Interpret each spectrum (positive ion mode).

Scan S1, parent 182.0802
(119.045,7) | (123.041,22) | (136.074,90) = C8H10NO+ (CH2O2 lost) | (137.076,9) | (141.953,2) | (147.043,14) = C9H7O2+ (H2O + NH3 lost) | (165.053,100) = C9H9O3+ (NH3 lost) | (166.056,6) | (182.079,36) = C9H12NO3+ (precursor)
Annotation: [M+H]+, C9H11NO3, C(N)(Cc1ccc(O)cc1)C(=O)O, Tyrosine [level 2]. Compound class: Carboxylic acids and derivatives. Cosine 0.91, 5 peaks. tR 0.4 min.

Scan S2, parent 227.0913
(109.060,17) | (140.044,32) | (155.068,55) = C8H11O3+ (C3H4O2 lost) | (169.119,9) | (173.081,16) = C8H13O4+ (C3H2O lost) | (181.049,100) = C9H9O4+ (C2H6O lost) | (181.087,9) = C10H13O3+ (CH2O2 lost) | (182.051,14) | (209.082,33) = C11H13O4+ (H2O lost) | (227.092,95) = C11H15O5+ (precursor)
Annotation: Ion C11H15O5+, likely [M+H]+ of C11H14O5; structure open. Likely class: Organooxygen compounds. tR 2.4 min.
Ranked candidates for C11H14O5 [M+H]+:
COc1cc(C(=O)CCO)cc(OC)c1O: 33%
3-hydroxy-1-(2-hydroxy-4,5-dimethoxyphenyl)propan-1-one, COc1cc(O)c(C(=O)CCO)cc1OC: 15%
3-hydroxy-1-(3-hydroxy-4,5-dimethoxyphenyl)propan-1-one, COc1cc(C(=O)CCO)cc(O)c1OC: 6%
3-hydroxy-1-(2-hydroxy-4,6-dimethoxyphenyl)propan-1-one, COc1cc(O)c(C(=O)CCO)c(OC)c1: 3%
something else: 43%

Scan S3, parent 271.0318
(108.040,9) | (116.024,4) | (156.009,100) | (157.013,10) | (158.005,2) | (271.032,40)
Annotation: [M+H]+, C9H10N4O2S2, Cc1nnc(NS(=O)(=O)c2ccc(N)cc2)s1, sulfamethizole [level 2]. Compound class: Benzenoids / Benzene and substituted derivatives. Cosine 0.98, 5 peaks. tR 2.4 min.

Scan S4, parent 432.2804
(89.055,29) | (133.083,45) | (177.112,24) = C8H17O4+ | (221.136,11) = C10H21O5+ | (283.175,8) = C12H27O7+ | (303.079,8) | (371.224,7) = C16H35O9+ (C2H7NO lost) | (415.255,100) = C18H39O10+ (NH3 lost) | (416.254,10) | (432.280,36) = C18H42NO10+ (precursor)
Annotation: Composition C18H42NO10+; not identified further. Another ion of the same compound would help confirm this. tR 2.5 min.

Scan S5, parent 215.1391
(101.053,5) | (111.076,4) | (137.098,9) | (154.121,80) = C9H16NO+ (CH3NO2 lost) | (155.107,23) = C9H15O2+ (CH4N2O lost) | (172.132,99) = C9H18NO2+ (HNCO lost) | (173.123,7) | (197.126,21) = C10H17N2O2+ (H2O lost) | (198.129,5) | (215.139,100) = C10H19N2O3+ (precursor)
Annotation: Ion C10H19N2O3+, likely [M+H]+ of C10H18N2O3; structure open. tR 2.5 min.
Ranked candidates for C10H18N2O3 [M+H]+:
Dethiobiotin, CC1NC(=O)NC1CCCCCC(=O)O: 38%
2-[1-[(carbamoylamino)methyl]cyclohexyl]acetic acid, NC(=O)NCC1(CC(=O)O)CCCCC1: 16%
something else: 46%

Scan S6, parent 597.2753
(211.134,22) = C12H19O3+ | (217.123,31) = C14H17O2+ | (235.134,60) = C14H19O3+ | (253.142,100) = C14H21O4+ | (254.146,20) | (271.156,34) = C14H23O5+ | (281.136,14) = C15H21O5+ | (289.164,69) = C14H25O6+ | (290.172,17) | (337.111,11) = C13H21O10+
Annotation: Ion C26H45O15+, likely [M+H]+ of C26H44O15; structure open. tR 2.6 min.

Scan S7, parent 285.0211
(92.045,2) | (108.040,8) | (130.013,3) | (156.010,100) = C6H6NO2S+ (piece *S(=O)(=O)c1ccc(N)cc1) | (157.012,7) | (285.021,45) = C10H10ClN4O2S+ (precursor)
Annotation: [M+H]+ of C10H9ClN4O2S: Sulfachloropyridazine, Nc1ccc(S(=O)(=O)Nc2ccc(Cl)nn2)cc1. Likely class: Benzene and substituted derivatives. tR 2.6 min.
Ranked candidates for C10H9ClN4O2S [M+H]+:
Sulfachloropyridazine, Nc1ccc(S(=O)(=O)Nc2ccc(Cl)nn2)cc1: 91%
Sulfaclozine, Nc1ccc(S(=O)(=O)Nc2cncc(Cl)n2)cc1: 4%
something else: 5%

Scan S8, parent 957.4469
(107.046,24) | (133.063,9) = C9H9O+ | (187.111,20) = C13H15O+ | (281.154,86) = C19H21O2+ | (282.157,22) | (299.163,38) = C19H23O3+ | (300.167,6) | (317.175,100) = C19H25O4+ | (318.178,21) | (479.226,7)
Annotation: Composition C50H69O18+; not identified further. tR 2.8 min.
Ranked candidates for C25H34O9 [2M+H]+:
OCC1OC(OC(CCc2ccc(O)cc2)CC(O)CCc2ccc(O)cc2)C(O)C(O)C1O: 30%
something else: 70%

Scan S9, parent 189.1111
(83.081,2) | (97.097,11) | (125.093,50) | (135.077,2) | (143.109,5) | (153.089,3) | (171.100,58) = C9H15O3+ (H2O lost) | (172.101,2) | (180.093,1) | (189.111,100) = C9H17O4+ (precursor)
Annotation: Neutral formula C9H16O4 ([M+H]+); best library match Azelaic acid, SMILES C(=O)(O)CCCCCCCC(=O)O. Class: Lipids and lipid-like molecules > Fatty Acyls. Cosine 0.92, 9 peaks. tR 2.8 min.

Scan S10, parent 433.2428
(125.093,13) | (171.100,11) = C9H15O3+ | (189.110,27) = C9H17O4+ | (227.128,68) = C12H19O4+ | (228.129,5) | (245.138,100) = C12H21O5+ | (246.139,14) | (397.220,20) = C21H33O7+ (2 H2O lost) | (415.234,49) = C21H35O8+ (H2O lost) | (416.237,8)
Annotation: Tentative composition C21H37O9+. tR 3.4 min.

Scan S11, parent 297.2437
(95.083,19) | (109.101,14) = C8H13+ | (125.092,15) | (195.138,28) = C12H19O2+ | (209.156,19) | (261.223,22) | (263.006,14) | (279.199,19) | (279.232,100) = C18H31O2+ (H2O lost) | (280.241,23)
Annotation: Composition C18H33O3+; not identified further. tR 3.8 min.

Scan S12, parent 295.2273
(81.065,14) | (99.076,13) | (147.115,14) = C11H15+ | (179.142,13) = C12H19O+ | (195.138,11) = C12H19O2+ | (259.209,10) | (277.215,100) = C18H29O2+ (H2O lost) | (278.225,15) | (279.231,10) | (295.227,41) = C18H31O3+ (precursor)
Annotation: Composition C18H31O3+; not identified further. tR 4.1 min.

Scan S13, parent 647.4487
(331.191,5) = C20H27O4+ | (333.163,3) | (333.204,7) | (335.219,100) | (336.225,23) | (337.104,40) | (337.231,9) | (338.108,4) | (545.272,3) | (645.391,7)
Annotation: Composition C36H64NaO8+; not identified further. tR 4.1 min.

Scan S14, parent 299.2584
(83.082,23) | (97.100,19) = C7H13+ | (141.126,17) = C9H17O+ | (155.140,35) | (245.225,31) = C18H29+ (3 H2O lost) | (253.251,26) = C17H33O+ (CH2O2 lost) | (263.237,57) = C18H31O+ (2 H2O lost) | (281.246,37) = C18H33O2+ (H2O lost) | (282.251,16) | (299.260,100) = C18H35O3+ (precursor)
Annotation: Composition C18H35O3+; not identified further. tR 4.3 min.
Ranked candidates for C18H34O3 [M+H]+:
9-Oxooctadecanoic acid, CCCCCCCCCC(=O)CCCCCCCC(=O)O: 6%
FA 18:1+1O, CCCCCCCCC1OC1CCCCCCCC(=O)O: 4%
10-Oxooctadecanoic acid, CCCCCCCCC(=O)CCCCCCCCC(=O)O: 3%
something else: 87%

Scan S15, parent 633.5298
(149.057,9) = C9H9O2+ | (155.141,4) = C10H19O+ | (245.224,5) = C18H29+ | (263.237,15) = C18H31O+ | (279.235,6) | (281.247,62) = C18H33O2+ | (282.250,13) | (299.258,100) = C18H35O3+ | (300.262,15) | (317.272,17)
Annotation: Composition C36H73O8+; not identified further. Likely class: Fatty Acyls. tR 4.3 min.

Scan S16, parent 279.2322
(81.065,17) | (95.080,20) | (135.114,18) | (149.132,16) = C11H17+ | (153.125,100) = C10H17O+ | (154.128,22) | (233.228,18) = C17H29+ (CH2O2 lost) | (251.236,33) = C17H31O+ (CO lost) | (261.220,29) = C18H29O+ (H2O lost) | (279.232,95) = C18H31O2+ (precursor)
Annotation: Composition C18H31O2+; not identified further. tR 4.8 min.

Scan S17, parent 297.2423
(95.082,8) | (153.125,54) = C10H17O+ | (183.136,17) = C11H19O2+ | (233.227,18) = C17H29+ (CH2O2 + H2O lost) | (243.212,9) = C18H27+ (3 H2O lost) | (251.235,34) = C17H31O+ (CH2O2 lost) | (261.224,13) | (279.232,100) = C18H31O2+ (H2O lost) | (280.235,32) | (297.240,27) = C18H33O3+ (precursor)
Annotation: Ion C18H33O3+, likely [M+H]+ of C18H32O3; structure open. tR 4.8 min.

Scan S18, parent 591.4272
(411.363,100) = C29H47O+ | (412.367,29) | (413.368,4) | (429.373,6) = C29H49O2+ | (589.429,66) | (591.428,13) = C35H59O7+ (precursor)
Annotation: Ion C35H59O7+, likely [M+H]+ of C35H58O7; structure open. tR 5.3 min.
Ranked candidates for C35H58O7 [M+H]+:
CCC(CCC(C)C1CCC2C3C(=O)C=C4CC(OC5OC(CO)C(O)C(O)C5O)CCC4(C)C3CCC12C)C(C)C: 47%
something else: 53%

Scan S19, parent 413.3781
(159.111,20) | (173.133,9) = C13H17+ | (213.163,20) = C16H21+ | (219.174,10) = C15H23O+ | (221.227,10) = C16H29+ | (255.212,9) = C19H27+ | (395.367,89) = C29H47+ (H2O lost) | (396.369,26) | (411.333,10) | (413.376,100) = C29H49O+ (precursor)
Annotation: Composition C29H49O+; not identified further. Likely class: Steroids and steroid derivatives. tR 5.7 min.

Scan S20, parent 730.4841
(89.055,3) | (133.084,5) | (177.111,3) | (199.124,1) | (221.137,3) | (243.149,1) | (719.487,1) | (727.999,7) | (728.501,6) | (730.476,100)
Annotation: Unknown. tR 5.8 min.

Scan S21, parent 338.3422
(83.080,6) | (97.097,5) | (135.113,4) | (153.125,3) | (156.136,3) = C9H18NO+ | (198.184,4) = C12H24NO+ | (303.305,11) = C22H39+ (H2O + NH3 lost) | (321.316,16) = C22H41O+ (NH3 lost) | (322.321,4) | (338.343,100) = C22H44NO+ (precursor)
Annotation: Ion C22H44NO+, likely [M+H]+ of C22H43NO; structure open. Likely class: Fatty Acyls. tR 5.9 min.

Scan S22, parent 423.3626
(133.098,12) | (193.157,14) = C13H21O+ | (205.158,15) = C14H21O+ | (217.196,24) = C16H25+ | (219.176,24) | (231.212,10) = C17H27+ | (327.270,72) = C23H35O+ (C7H12 lost) | (328.275,27) | (339.263,24) = C24H35O+ (C6H12 lost) | (423.362,100) = C30H47O+ (precursor)
Annotation: Composition C30H47O+; not identified further. tR 6.0 min.

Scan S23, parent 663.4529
(117.088,19) | (439.201,16) = C26H32O4P+ | (495.265,64) = C30H40O4P+ | (496.270,23) | (551.330,59) = C34H48O4P+ | (552.334,27) | (607.389,78) = C38H56O4P+ (C4H8 lost) | (608.398,23) | (661.361,27) | (663.454,100) = C42H64O4P+ (precursor)
Annotation: Level 3: C42H63O4P | [M+H]+ | Tris(2,4-di-tert-butylphenyl)phosphate or isomer | CC(C)(C)c1ccc(OP(=O)(Oc2ccc(C(C)(C)C)cc2C(C)(C)C)Oc2ccc(C(C)(C)C)cc2C(C)(C)C)c(C(C)(C)C)c1. Compound class: Organic phosphoric acids and derivatives. tR 6.4 min.

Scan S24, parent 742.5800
(262.252,89) = C18H32N+ | (263.258,24) | (280.261,16) = C18H34NO+ | (532.521,15) | (544.508,57) = C36H66NO2+ | (545.513,21) | (562.518,100) = C36H68NO3+ | (563.528,44) | (724.569,90) = C42H78NO8+ (H2O lost) | (725.575,52)
Annotation: Ion C42H80NO9+, likely [M+H]+ of C42H79NO9; structure open. Likely class: Sphingolipids. tR 6.5 min.

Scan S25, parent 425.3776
(147.116,21) = C11H15+ | (177.164,16) = C13H21+ | (180.989,18) | (191.177,19) = C14H23+ | (205.194,53) = C15H25+ | (231.207,15) | (271.244,16) | (329.277,19) | (407.366,35) = C30H47+ (H2O lost) | (425.377,100) = C30H49O+ (precursor)
Annotation: Composition C30H49O+; not identified further. tR 6.7 min.
Ranked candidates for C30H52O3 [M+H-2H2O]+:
Protopanaxadiol, CC(C)=CCCC(C)(O)C1CCC2(C)C1C(O)CC1C3(C)CCC(O)C(C)(C)C3CCC12C: 24%
something else: 76%

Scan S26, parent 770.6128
(175.134,17) | (262.251,70) = C18H32N+ | (263.256,23) | (572.540,67) = C38H70NO2+ | (573.547,21) = C35H73O5+ | (590.548,88) = C38H72NO3+ | (591.551,64) = C42H71O+ | (752.600,100) = C44H82NO8+ (H2O lost) | (753.603,64) | (767.583,28)
Annotation: Ion C44H84NO9+, likely [M+H]+ of C44H83NO9; structure open. Likely class: Sphingolipids. tR 7.0 min.

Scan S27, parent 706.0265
(101.095,22) | (115.072,17) | (115.108,19) | (117.086,20) | (173.155,41) | (175.132,35) = C9H19O3+ | (233.173,20) | (283.260,24) | (365.136,100) | (366.139,30)
Annotation: Best formula C21H24BrF2N7O11 as [M+K]+; not identified further. tR 7.0 min.

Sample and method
Species: Homo sapiens
Mass spectrometer: maXis
Sample metadata: material: skin; clinical group: healthy
Title: DrugMetabolism
Repository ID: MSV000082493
